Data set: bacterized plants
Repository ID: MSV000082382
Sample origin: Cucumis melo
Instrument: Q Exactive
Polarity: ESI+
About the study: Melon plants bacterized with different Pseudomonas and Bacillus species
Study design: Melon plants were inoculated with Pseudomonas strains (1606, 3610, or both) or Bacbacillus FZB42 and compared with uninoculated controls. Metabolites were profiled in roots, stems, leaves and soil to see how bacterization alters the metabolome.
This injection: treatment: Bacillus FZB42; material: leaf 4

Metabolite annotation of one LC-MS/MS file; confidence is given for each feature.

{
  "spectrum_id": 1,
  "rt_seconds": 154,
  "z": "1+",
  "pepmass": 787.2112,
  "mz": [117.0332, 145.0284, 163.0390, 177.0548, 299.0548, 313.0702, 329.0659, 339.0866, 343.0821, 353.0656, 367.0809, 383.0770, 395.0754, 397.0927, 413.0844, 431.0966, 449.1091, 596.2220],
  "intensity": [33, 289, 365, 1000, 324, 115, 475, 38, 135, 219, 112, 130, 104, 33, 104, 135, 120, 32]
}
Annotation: C37H39O19+; most likely C37H38O19 as [M+H]+. No structure assigned. Likely class: Flavonoids. Confidence 0.98.
Possible structures for C37H38O19 [M+H]+ (probability): COc1cc(C=CC(=O)OCC2OC(OC3C(c4c(O)cc5oc(-c6ccc(O)c(O)c6)cc(=O)c5c4O)OC(CO)C(O)C3O)C(O)C(O)C2O)ccc1O, p=16% | 7-O-(6-feruoylglucosyl)isoorientin, COc1cc(C=CC(=O)OCC2OC(Oc3cc4oc(-c5ccc(O)c(O)c5)cc(=O)c4c(O)c3C3OC(CO)C(O)C(O)C3O)C(O)C(O)C2O)ccc1O, p=8% | something else, p=76%
Peaks: 145.0284: C9H5O2+ | 163.0390: C9H7O3+ | 177.0548: C10H9O3+ | 299.0548: C16H11O6+ | 313.0702: C17H13O6+ | 329.0659: C17H13O7+ | 343.0821: C18H15O7+ | 353.0656: C19H13O7+ | 367.0809: C20H15O7+ | 383.0770: C20H15O8+ | 395.0754: C21H15O8+ | 431.0966: C21H19O10+ | 449.1091: C21H21O11+

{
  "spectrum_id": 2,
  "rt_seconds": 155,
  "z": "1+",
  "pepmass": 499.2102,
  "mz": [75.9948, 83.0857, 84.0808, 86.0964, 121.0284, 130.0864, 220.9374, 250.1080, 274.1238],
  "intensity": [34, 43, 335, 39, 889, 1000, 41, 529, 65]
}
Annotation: Ion formula C26H31N2O8+; adduct and structure open. Confidence 0.96.
Peaks: 83.0857: C6H11+ | 84.0808: C5H10N+ | 121.0284: C7H5O2+ | 130.0864: C6H12NO2+ | 250.1080: C13H16NO4+ | 274.1238: C19H16NO+

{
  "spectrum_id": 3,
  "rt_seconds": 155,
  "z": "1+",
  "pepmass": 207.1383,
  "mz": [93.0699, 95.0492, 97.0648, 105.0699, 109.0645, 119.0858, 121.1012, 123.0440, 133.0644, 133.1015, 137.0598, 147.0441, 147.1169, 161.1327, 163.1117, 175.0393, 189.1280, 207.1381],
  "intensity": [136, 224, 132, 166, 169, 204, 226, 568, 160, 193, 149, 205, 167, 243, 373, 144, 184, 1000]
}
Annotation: Ion formula C13H19O2+; adduct and structure open. Confidence 1.00.
Peaks: 93.0699: C7H9+ | 95.0492: C6H7O+ | 97.0648: C6H9O+ | 105.0699: C8H9+ | 109.0645: C7H9O+ | 119.0858: C9H11+ | 121.1012: C9H13+ | 123.0440: C7H7O2+ | 133.0644: C9H9O+ | 133.1015: C10H13+ | 137.0598: C8H9O2+ | 147.1169: C11H15+ | 161.1327: C12H17+ | 163.1117: C11H15O+ | 189.1280: C13H17O+ | 207.1381: C13H19O2+ precursor

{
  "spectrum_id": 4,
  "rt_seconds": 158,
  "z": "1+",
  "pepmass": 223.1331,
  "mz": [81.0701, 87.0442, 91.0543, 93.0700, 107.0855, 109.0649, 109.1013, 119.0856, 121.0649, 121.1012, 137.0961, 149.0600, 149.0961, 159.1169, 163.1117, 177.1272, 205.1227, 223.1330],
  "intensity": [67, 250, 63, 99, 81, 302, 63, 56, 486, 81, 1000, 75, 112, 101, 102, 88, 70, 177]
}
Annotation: Ion formula C13H19O3+; adduct and structure open. Confidence 1.00.
Peaks: 81.0701: C6H9+ | 87.0442: C4H7O2+ | 91.0543: C7H7+ | 93.0700: C7H9+ | 107.0855: C8H11+ | 109.0649: C7H9O+ | 109.1013: C8H13+ | 119.0856: C9H11+ | 121.0649: C8H9O+ | 121.1012: C9H13+ | 137.0961: C9H13O+ | 149.0600: C9H9O2+ | 149.0961: C10H13O+ | 159.1169: C12H15+ | 163.1117: C11H15O+ | 177.1272: C12H17O+ | 205.1227: C13H17O2+ | 223.1330: C13H19O3+ precursor

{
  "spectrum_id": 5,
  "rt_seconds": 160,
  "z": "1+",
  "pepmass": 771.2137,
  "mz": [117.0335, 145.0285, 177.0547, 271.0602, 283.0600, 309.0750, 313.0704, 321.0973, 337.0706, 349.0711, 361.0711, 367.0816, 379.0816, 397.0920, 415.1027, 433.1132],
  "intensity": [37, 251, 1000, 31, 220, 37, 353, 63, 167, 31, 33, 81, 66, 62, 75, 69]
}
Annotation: Ion formula C37H39O18+; adduct and structure open. Likely class: Flavonoids. Confidence 1.00.
Peaks: 145.0285: C9H5O2+ | 177.0547: C10H9O3+ | 283.0600: C16H11O5+ | 313.0704: C17H13O6+ | 321.0973: C16H17O7+ | 337.0706: C19H13O6+ | 367.0816: C20H15O7+ | 379.0816: C21H15O7+ | 397.0920: C21H17O8+ | 415.1027: C21H19O9+ | 433.1132: C21H21O10+

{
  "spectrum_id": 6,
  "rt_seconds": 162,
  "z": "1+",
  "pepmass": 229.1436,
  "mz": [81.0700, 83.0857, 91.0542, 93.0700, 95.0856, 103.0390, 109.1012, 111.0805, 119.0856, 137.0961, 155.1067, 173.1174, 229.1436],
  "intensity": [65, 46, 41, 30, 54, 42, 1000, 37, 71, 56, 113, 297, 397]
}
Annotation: C12H21O4+; most likely C12H20O4 as [M+H]+. No structure assigned. Confidence 0.92.
Peaks: 81.0700: C6H9+ | 83.0857: C6H11+ | 91.0542: C7H7+ | 95.0856: C7H11+ | 103.0390: C4H7O3+ | 109.1012: C8H13+ | 119.0856: C9H11+ | 137.0961: C9H13O+ | 155.1067: C9H15O2+ | 173.1174: C9H17O3+ | 229.1436: C12H21O4+ precursor

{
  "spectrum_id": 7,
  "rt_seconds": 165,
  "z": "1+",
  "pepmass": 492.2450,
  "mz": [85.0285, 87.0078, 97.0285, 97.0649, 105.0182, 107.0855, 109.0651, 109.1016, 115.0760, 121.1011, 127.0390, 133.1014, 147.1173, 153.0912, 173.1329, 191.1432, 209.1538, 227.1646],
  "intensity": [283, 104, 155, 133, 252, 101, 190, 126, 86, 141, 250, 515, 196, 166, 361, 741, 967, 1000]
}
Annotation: C22H38NO11+; most likely C22H34O11 as [M+NH4]+. No structure assigned. Confidence 0.99.
Peaks: 85.0285: C4H5O2+ | 87.0078: C3H3O3+ | 97.0285: C5H5O2+ | 97.0649: C6H9O+ | 105.0182: C3H5O4+ | 107.0855: C8H11+ | 109.0651: C7H9O+ | 109.1016: C8H13+ | 115.0760: C6H11O2+ | 121.1011: C9H13+ | 127.0390: C6H7O3+ | 133.1014: C10H13+ | 147.1173: C11H15+ | 153.0912: C9H13O2+ | 173.1329: C13H17+ | 191.1432: C13H19O+ | 209.1538: C13H21O2+ | 227.1646: C13H23O3+

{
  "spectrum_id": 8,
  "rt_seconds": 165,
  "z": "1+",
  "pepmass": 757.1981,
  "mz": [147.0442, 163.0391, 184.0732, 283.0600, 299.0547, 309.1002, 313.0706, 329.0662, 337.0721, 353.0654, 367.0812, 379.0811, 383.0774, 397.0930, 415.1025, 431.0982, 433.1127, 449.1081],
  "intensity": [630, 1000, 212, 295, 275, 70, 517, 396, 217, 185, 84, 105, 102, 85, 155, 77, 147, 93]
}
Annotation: C36H37O18+; most likely C36H36O18 as [M+H]+. No structure assigned. Likely class: Flavonoids. Confidence 0.97.
Peaks: 147.0442: C9H7O2+ | 163.0391: C9H7O3+ | 184.0732: C9H12O4+• | 283.0600: C16H11O5+ | 299.0547: C16H11O6+ | 313.0706: C17H13O6+ | 329.0662: C17H13O7+ | 337.0721: C19H13O6+ | 353.0654: C19H13O7+ | 367.0812: C20H15O7+ | 379.0811: C21H15O7+ | 383.0774: C20H15O8+ | 397.0930: C21H17O8+ | 415.1025: C21H19O9+ | 431.0982: C21H19O10+ | 433.1127: C21H21O10+ | 449.1081: C21H21O11+

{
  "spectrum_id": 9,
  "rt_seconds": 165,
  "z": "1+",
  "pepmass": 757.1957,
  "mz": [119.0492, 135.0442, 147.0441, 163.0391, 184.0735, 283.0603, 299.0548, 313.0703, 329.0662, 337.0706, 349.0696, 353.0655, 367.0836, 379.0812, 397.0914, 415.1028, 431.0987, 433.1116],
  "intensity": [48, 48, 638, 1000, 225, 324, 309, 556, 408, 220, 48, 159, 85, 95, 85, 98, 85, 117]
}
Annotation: C36H37O18+; most likely C36H36O18 as [M+H]+. No structure assigned. Likely class: Flavonoids. Confidence 0.97.
Peaks: 119.0492: C8H7O+ | 135.0442: C8H7O2+ | 147.0441: C9H7O2+ | 163.0391: C9H7O3+ | 184.0735: C9H12O4+• | 283.0603: C16H11O5+ | 299.0548: C16H11O6+ | 313.0703: C17H13O6+ | 329.0662: C17H13O7+ | 337.0706: C19H13O6+ | 349.0696: C20H13O6+ | 353.0655: C19H13O7+ | 367.0836: C20H15O7+ | 379.0812: C21H15O7+ | 397.0914: C21H17O8+ | 415.1028: C21H19O9+ | 431.0987: C21H19O10+ | 433.1116: C21H21O10+

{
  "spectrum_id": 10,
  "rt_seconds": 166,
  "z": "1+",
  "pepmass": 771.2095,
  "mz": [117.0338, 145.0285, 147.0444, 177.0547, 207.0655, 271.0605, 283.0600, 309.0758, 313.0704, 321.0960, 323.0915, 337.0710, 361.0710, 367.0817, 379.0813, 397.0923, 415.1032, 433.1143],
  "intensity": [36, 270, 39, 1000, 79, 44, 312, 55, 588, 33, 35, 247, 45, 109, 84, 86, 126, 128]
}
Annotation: Ion formula C37H39O18+; adduct and structure open. Confidence 1.00.
Peaks: 145.0285: C9H5O2+ | 177.0547: C10H9O3+ | 207.0655: C11H11O4+ | 271.0605: C15H11O5+ | 283.0600: C16H11O5+ | 309.0758: C18H13O5+ | 313.0704: C17H13O6+ | 337.0710: C19H13O6+ | 361.0710: C21H13O6+ | 367.0817: C20H15O7+ | 379.0813: C21H15O7+ | 397.0923: C21H17O8+ | 415.1032: C21H19O9+ | 433.1143: C21H21O10+

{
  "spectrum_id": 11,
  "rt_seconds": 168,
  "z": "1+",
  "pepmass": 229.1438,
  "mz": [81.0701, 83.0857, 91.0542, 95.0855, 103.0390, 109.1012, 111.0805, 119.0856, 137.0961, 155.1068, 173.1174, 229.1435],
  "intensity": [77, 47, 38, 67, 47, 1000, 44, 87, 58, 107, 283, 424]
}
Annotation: C12H21O4+; most likely C12H20O4 as [M+H]+. No structure assigned. Confidence 0.92.
Peaks: 81.0701: C6H9+ | 83.0857: C6H11+ | 95.0855: C7H11+ | 103.0390: C4H7O3+ | 109.1012: C8H13+ | 111.0805: C7H11O+ | 119.0856: C9H11+ | 137.0961: C9H13O+ | 155.1068: C9H15O2+ | 173.1174: C9H17O3+ | 229.1435: C12H21O4+ precursor

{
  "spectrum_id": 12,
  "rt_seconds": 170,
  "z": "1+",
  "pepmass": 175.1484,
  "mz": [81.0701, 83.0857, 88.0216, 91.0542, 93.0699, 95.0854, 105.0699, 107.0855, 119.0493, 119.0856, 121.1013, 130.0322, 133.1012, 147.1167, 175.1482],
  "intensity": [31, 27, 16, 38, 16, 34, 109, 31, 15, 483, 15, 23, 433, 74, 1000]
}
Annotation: Ion formula C13H19+; adduct and structure open. May be an in-source fragment. Confidence 1.00.
Peaks: 81.0701: C6H9+ | 83.0857: C6H11+ | 91.0542: C7H7+ | 95.0854: C7H11+ | 105.0699: C8H9+ | 107.0855: C8H11+ | 119.0856: C9H11+ | 133.1012: C10H13+ | 147.1167: C11H15+ | 175.1482: C13H19+ precursor

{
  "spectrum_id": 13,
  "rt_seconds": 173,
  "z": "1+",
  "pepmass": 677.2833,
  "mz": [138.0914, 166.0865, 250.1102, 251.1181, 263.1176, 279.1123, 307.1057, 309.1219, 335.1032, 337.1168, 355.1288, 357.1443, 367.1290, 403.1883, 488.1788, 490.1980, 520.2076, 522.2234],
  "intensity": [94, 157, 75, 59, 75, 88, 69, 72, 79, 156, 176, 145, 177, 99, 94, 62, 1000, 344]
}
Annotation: C35H41N4O10+; most likely C35H40N4O10 as [M+H]+. No structure assigned. Likely class: Tetrapyrroles and derivatives. Confidence 0.92.
Peaks: 138.0914: C8H12NO+ | 166.0865: C9H12NO2+ | 251.1181: C16H15N2O+ | 263.1176: C17H15N2O+ | 279.1123: C17H15N2O2+ | 309.1219: C18H17N2O3+ | 335.1032: C19H15N2O4+ | 337.1168: C19H17N2O4+ | 355.1288: C19H19N2O5+ | 357.1443: C19H21N2O5+ | 367.1290: C20H19N2O5+ | 490.1980: C27H28N3O6+ | 520.2076: C28H30N3O7+ | 522.2234: C28H32N3O7+

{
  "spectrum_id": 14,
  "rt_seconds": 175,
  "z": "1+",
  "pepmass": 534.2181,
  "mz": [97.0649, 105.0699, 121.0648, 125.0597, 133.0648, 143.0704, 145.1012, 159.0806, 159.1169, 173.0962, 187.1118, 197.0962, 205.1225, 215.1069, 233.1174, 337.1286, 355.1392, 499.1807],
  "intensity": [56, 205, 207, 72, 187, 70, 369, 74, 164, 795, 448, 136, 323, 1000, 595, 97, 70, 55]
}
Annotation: C23H36NO13+; most likely C23H32O13 as [M+NH4]+. No structure assigned. Confidence 1.00.
Peaks: 97.0649: C6H9O+ | 105.0699: C8H9+ | 121.0648: C8H9O+ | 125.0597: C7H9O2+ | 133.0648: C9H9O+ | 143.0704: C7H11O3+ | 145.1012: C11H13+ | 159.0806: C11H11O+ | 159.1169: C12H15+ | 173.0962: C12H13O+ | 187.1118: C13H15O+ | 197.0962: C14H13O+ | 205.1225: C13H17O2+ | 215.1069: C14H15O2+ | 233.1174: C14H17O3+ | 337.1286: C17H21O7+ | 355.1392: C17H23O8+ | 499.1807: C23H31O12+

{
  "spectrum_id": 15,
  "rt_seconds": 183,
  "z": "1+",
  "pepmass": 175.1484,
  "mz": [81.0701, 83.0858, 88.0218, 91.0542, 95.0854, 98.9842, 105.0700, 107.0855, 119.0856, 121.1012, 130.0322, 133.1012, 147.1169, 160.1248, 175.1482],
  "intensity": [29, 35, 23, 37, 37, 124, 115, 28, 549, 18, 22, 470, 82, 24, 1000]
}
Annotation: Ion formula C13H19+; adduct and structure open. Confidence 1.00.
Possible structures for C13H20O [M+H-H2O]+ (probability): 2,5,5-trimethyl-1,3,6,7-tetrahydronaphthalen-2-ol, CC1(O)CC=C2C(=CCCC2(C)C)C1, p=12% | CC1=CC2=CC(O)CC(C)(C)C2CC1 (in silico), p=3% | something else, p=85%
Peaks: 81.0701: C6H9+ | 83.0858: C6H11+ | 91.0542: C7H7+ | 95.0854: C7H11+ | 105.0700: C8H9+ | 107.0855: C8H11+ | 119.0856: C9H11+ | 133.1012: C10H13+ | 147.1169: C11H15+ | 175.1482: C13H19+ precursor

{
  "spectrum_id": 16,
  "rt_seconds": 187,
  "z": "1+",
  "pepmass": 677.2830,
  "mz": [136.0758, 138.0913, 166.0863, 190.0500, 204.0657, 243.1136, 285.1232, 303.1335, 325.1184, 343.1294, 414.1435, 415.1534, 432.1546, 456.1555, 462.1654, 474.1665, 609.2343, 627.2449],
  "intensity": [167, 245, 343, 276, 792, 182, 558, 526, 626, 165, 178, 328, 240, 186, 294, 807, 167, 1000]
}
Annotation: C35H41N4O10+; most likely C35H40N4O10 as [M+H]+. No structure assigned. Likely class: Tetrapyrroles and derivatives. Confidence 0.99.
Peaks: 136.0758: C8H10NO+ | 138.0913: C8H12NO+ | 166.0863: C9H12NO2+ | 190.0500: C10H8NO3+ | 204.0657: C11H10NO3+ | 243.1136: C14H15N2O2+ | 285.1232: C16H17N2O3+ | 303.1335: C16H19N2O4+ | 325.1184: C18H17N2O4+ | 343.1294: C18H19N2O5+ | 414.1435: C24H20N3O4+ | 415.1534: C26H23O5+ | 432.1546: C24H22N3O5+ | 456.1555: C26H22N3O5+ | 462.1654: C25H24N3O6+ | 474.1665: C26H24N3O6+ | 609.2343: C34H33N4O7+ | 627.2449: C34H35N4O8+

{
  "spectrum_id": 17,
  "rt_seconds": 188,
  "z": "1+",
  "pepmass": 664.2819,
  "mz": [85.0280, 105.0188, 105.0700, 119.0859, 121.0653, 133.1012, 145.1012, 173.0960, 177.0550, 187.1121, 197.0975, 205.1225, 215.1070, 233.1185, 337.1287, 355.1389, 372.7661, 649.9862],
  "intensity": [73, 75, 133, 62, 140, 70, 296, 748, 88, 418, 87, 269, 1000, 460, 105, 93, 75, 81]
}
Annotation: C29H46NO16+; most likely C29H42O16 as [M+NH4]+. No structure assigned. Confidence 0.93.
Peaks: 85.0280: C4H5O2+ | 105.0188: C3H5O4+ | 105.0700: C8H9+ | 119.0859: C9H11+ | 121.0653: C8H9O+ | 133.1012: C10H13+ | 145.1012: C11H13+ | 173.0960: C12H13O+ | 177.0550: C10H9O3+ | 187.1121: C13H15O+ | 205.1225: C13H17O2+ | 215.1070: C14H15O2+ | 233.1185: C14H17O3+ | 337.1287: C17H21O7+ | 355.1389: C17H23O8+

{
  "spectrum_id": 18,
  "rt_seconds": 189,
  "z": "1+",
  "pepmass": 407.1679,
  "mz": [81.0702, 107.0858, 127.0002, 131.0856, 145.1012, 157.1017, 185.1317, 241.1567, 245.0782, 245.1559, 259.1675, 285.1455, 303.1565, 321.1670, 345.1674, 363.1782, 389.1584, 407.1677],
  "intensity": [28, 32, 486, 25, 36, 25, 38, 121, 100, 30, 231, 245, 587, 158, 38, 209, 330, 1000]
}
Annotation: C19H28NaO8+; most likely C19H28O8 as [M+Na]+. No structure assigned. Confidence 0.99.
Peaks: 81.0702: C6H9+ | 107.0858: C8H11+ | 127.0002: C3H4NaO4+ | 131.0856: C10H11+ | 145.1012: C11H13+ | 157.1017: C12H13+ | 185.1317: C14H17+ | 241.1567: C15H22NaO+ | 245.0782: C12H14NaO4+ | 259.1675: C15H24NaO2+ | 285.1455: C16H22NaO3+ | 303.1565: C16H24NaO4+ | 321.1670: C16H26NaO5+ | 345.1674: C18H26NaO5+ | 363.1782: C18H28NaO6+ | 389.1584: C19H26NaO7+ | 407.1677: C19H28NaO8+ precursor

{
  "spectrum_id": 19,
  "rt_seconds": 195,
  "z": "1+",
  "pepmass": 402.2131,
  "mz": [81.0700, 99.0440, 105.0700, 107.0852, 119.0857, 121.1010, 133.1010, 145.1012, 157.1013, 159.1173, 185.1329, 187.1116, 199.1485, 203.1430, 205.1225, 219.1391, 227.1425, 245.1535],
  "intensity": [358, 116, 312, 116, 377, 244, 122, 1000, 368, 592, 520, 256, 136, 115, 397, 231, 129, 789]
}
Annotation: C19H32NO8+; most likely C19H28O8 as [M+NH4]+. No structure assigned. Confidence 0.96.
Peaks: 81.0700: C6H9+ | 99.0440: C5H7O2+ | 105.0700: C8H9+ | 107.0852: C8H11+ | 119.0857: C9H11+ | 121.1010: C9H13+ | 133.1010: C10H13+ | 145.1012: C11H13+ | 157.1013: C12H13+ | 159.1173: C12H15+ | 185.1329: C14H17+ | 187.1116: C13H15O+ | 199.1485: C15H19+ | 203.1430: C14H19O+ | 205.1225: C13H17O2+ | 219.1391: C14H19O2+ | 227.1425: C16H19O+ | 245.1535: C16H21O2+

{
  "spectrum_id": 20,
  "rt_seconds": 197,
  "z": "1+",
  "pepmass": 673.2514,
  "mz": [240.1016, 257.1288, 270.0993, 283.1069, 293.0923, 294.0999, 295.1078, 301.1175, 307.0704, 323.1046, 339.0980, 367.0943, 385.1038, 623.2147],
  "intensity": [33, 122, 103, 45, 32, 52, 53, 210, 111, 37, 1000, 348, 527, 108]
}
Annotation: C35H37N4O10+; most likely C35H36N4O10 as [M+H]+. No structure assigned. Likely class: Tetrapyrroles and derivatives. Confidence 0.96.
Peaks: 257.1288: C15H17N2O2+ | 270.0993: C15H14N2O3+• | 283.1069: C16H15N2O3+ | 295.1078: C17H15N2O3+ | 301.1175: C16H17N2O4+ | 307.0704: C17H11N2O4+ | 339.0980: C18H15N2O5+ | 367.0943: C19H15N2O6+ | 385.1038: C19H17N2O7+ | 623.2147: C34H31N4O8+

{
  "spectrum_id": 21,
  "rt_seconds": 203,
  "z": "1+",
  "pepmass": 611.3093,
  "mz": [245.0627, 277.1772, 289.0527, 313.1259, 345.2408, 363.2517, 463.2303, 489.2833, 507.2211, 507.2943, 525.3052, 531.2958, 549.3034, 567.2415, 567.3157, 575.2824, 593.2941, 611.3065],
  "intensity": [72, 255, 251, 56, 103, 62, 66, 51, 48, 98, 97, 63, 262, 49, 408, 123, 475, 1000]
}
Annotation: C29H48NaO12+; most likely C29H48O12 as [M+Na]+. No structure assigned. Likely class: Prenol lipids. Confidence 0.96.
Peaks: 245.0627: C8H14NaO7+ | 277.1772: C15H26NaO3+ | 289.0527: C9H14NaO9+ | 313.1259: C13H22NaO7+ | 463.2303: C23H36NaO8+ | 531.2958: C28H44NaO8+ | 549.3034: C28H46NaO9+ | 567.2415: C26H40NaO12+ | 567.3157: C28H48NaO10+ | 593.2941: C29H46NaO11+ | 611.3065: C29H48NaO12+ precursor

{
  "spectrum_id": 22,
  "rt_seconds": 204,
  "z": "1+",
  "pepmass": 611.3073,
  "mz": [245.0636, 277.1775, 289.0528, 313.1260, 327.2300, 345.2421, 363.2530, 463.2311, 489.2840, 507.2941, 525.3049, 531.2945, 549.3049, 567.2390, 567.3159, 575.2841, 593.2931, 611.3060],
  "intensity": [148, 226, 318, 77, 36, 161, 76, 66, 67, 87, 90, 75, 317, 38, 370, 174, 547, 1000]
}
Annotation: C29H48NaO12+; most likely C29H48O12 as [M+Na]+. No structure assigned. Likely class: Prenol lipids. Confidence 0.97.
Peaks: 245.0636: C8H14NaO7+ | 277.1775: C15H26NaO3+ | 289.0528: C9H14NaO9+ | 313.1260: C13H22NaO7+ | 327.2300: C20H32NaO2+ | 463.2311: C23H36NaO8+ | 525.3049: C26H46NaO9+ | 531.2945: C28H44NaO8+ | 549.3049: C28H46NaO9+ | 567.2390: C26H40NaO12+ | 567.3159: C28H48NaO10+ | 593.2931: C29H46NaO11+ | 611.3060: C29H48NaO12+ precursor

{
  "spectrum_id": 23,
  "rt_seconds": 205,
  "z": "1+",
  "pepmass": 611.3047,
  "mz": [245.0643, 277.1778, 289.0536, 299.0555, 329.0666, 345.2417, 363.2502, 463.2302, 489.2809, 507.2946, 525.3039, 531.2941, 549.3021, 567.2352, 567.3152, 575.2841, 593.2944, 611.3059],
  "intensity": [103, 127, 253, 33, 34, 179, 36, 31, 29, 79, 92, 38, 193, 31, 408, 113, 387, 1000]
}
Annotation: C29H48NaO12+; most likely C29H48O12 as [M+Na]+. No structure assigned. Likely class: Prenol lipids. Confidence 0.97.
Peaks: 245.0643: C8H14NaO7+ | 277.1778: C15H26NaO3+ | 289.0536: C9H14NaO9+ | 299.0555: C16H11O6+ | 329.0666: C17H13O7+ | 363.2502: C20H36NaO4+ | 463.2302: C23H36NaO8+ | 489.2809: C26H42NaO7+ | 525.3039: C26H46NaO9+ | 531.2941: C28H44NaO8+ | 549.3021: C28H46NaO9+ | 567.3152: C28H48NaO10+ | 593.2944: C29H46NaO11+ | 611.3059: C29H48NaO12+ precursor

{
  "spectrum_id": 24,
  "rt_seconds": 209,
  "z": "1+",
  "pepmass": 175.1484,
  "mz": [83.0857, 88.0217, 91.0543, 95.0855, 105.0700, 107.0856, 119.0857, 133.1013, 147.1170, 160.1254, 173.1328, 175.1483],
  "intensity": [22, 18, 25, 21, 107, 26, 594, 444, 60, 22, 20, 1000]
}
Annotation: Ion formula C13H19+; adduct and structure open. Confidence 1.00.
Peaks: 91.0543: C7H7+ | 105.0700: C8H9+ | 107.0856: C8H11+ | 119.0857: C9H11+ | 133.1013: C10H13+ | 147.1170: C11H15+ | 175.1483: C13H19+ precursor

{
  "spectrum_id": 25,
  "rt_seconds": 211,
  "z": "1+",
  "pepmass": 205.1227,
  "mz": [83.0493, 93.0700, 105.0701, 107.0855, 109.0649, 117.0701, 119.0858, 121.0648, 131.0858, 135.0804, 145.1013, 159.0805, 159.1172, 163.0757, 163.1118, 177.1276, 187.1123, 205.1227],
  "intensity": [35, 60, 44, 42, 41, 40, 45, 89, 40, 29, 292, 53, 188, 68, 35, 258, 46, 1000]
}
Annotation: Ion formula C13H17O2+; adduct and structure open. Confidence 1.00.
Peaks: 83.0493: C5H7O+ | 93.0700: C7H9+ | 105.0701: C8H9+ | 107.0855: C8H11+ | 109.0649: C7H9O+ | 117.0701: C9H9+ | 119.0858: C9H11+ | 121.0648: C8H9O+ | 131.0858: C10H11+ | 135.0804: C9H11O+ | 145.1013: C11H13+ | 159.0805: C11H11O+ | 159.1172: C12H15+ | 163.0757: C10H11O2+ | 163.1118: C11H15O+ | 177.1276: C12H17O+ | 187.1123: C13H15O+ | 205.1227: C13H17O2+ precursor

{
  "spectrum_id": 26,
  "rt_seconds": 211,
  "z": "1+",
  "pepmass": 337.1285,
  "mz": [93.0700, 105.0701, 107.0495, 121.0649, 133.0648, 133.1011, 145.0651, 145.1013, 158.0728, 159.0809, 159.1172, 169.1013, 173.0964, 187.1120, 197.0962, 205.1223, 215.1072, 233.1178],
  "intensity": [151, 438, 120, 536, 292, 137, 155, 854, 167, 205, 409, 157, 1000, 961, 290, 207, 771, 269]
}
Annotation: C17H21O7+; most likely C17H20O7 as [M+H]+. No structure assigned. Confidence 0.81.
Peaks: 93.0700: C7H9+ | 105.0701: C8H9+ | 107.0495: C7H7O+ | 121.0649: C8H9O+ | 133.0648: C9H9O+ | 133.1011: C10H13+ | 145.0651: C10H9O+ | 145.1013: C11H13+ | 158.0728: C11H10O+• | 159.0809: C11H11O+ | 159.1172: C12H15+ | 169.1013: C13H13+ | 173.0964: C12H13O+ | 187.1120: C13H15O+ | 197.0962: C14H13O+ | 205.1223: C13H17O2+ | 215.1072: C14H15O2+ | 233.1178: C14H17O3+

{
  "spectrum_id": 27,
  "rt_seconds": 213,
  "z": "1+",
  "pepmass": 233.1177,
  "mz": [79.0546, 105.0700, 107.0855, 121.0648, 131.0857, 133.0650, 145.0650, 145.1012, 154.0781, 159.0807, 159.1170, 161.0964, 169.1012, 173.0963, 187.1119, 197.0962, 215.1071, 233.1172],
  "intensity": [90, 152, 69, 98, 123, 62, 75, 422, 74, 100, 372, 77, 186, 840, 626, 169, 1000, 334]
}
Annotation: Ion formula C14H17O3+; adduct and structure open. Confidence 1.00.
Peaks: 79.0546: C6H7+ | 105.0700: C8H9+ | 107.0855: C8H11+ | 121.0648: C8H9O+ | 131.0857: C10H11+ | 133.0650: C9H9O+ | 145.0650: C10H9O+ | 145.1012: C11H13+ | 159.0807: C11H11O+ | 159.1170: C12H15+ | 161.0964: C11H13O+ | 169.1012: C13H13+ | 173.0963: C12H13O+ | 187.1119: C13H15O+ | 197.0962: C14H13O+ | 215.1071: C14H15O2+ | 233.1172: C14H17O3+ precursor

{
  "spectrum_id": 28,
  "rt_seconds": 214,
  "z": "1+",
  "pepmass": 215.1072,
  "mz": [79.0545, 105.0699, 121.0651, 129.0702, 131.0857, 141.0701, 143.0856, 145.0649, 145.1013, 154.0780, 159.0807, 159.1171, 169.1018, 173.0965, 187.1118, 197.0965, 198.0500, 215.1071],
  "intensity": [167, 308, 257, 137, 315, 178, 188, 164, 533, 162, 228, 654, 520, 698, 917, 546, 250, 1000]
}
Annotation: Ion formula C14H15O2+; adduct and structure open. Confidence 1.00. Co-elutes with 26, which gives this ion as a fragment: possibly formed in the source.
Peaks: 79.0545: C6H7+ | 105.0699: C8H9+ | 121.0651: C8H9O+ | 129.0702: C10H9+ | 131.0857: C10H11+ | 141.0701: C11H9+ | 143.0856: C11H11+ | 145.0649: C10H9O+ | 145.1013: C11H13+ | 154.0780: C12H10+• | 159.0807: C11H11O+ | 159.1171: C12H15+ | 169.1018: C13H13+ | 173.0965: C12H13O+ | 187.1118: C13H15O+ | 197.0965: C14H13O+ | 215.1071: C14H15O2+ precursor

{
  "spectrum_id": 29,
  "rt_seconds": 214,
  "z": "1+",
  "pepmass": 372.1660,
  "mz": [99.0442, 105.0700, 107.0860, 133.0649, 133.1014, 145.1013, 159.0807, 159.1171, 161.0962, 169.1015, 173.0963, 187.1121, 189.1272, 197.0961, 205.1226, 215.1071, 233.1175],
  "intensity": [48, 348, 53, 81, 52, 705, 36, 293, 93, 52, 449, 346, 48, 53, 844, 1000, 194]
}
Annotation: C17H26NO8+; most likely C17H22O8 as [M+NH4]+. No structure assigned. Confidence 0.95.
Peaks: 99.0442: C5H7O2+ | 105.0700: C8H9+ | 107.0860: C8H11+ | 133.0649: C9H9O+ | 133.1014: C10H13+ | 145.1013: C11H13+ | 159.1171: C12H15+ | 161.0962: C11H13O+ | 169.1015: C13H13+ | 173.0963: C12H13O+ | 187.1121: C13H15O+ | 189.1272: C13H17O+ | 197.0961: C14H13O+ | 205.1226: C13H17O2+ | 215.1071: C14H15O2+ | 233.1175: C14H17O3+
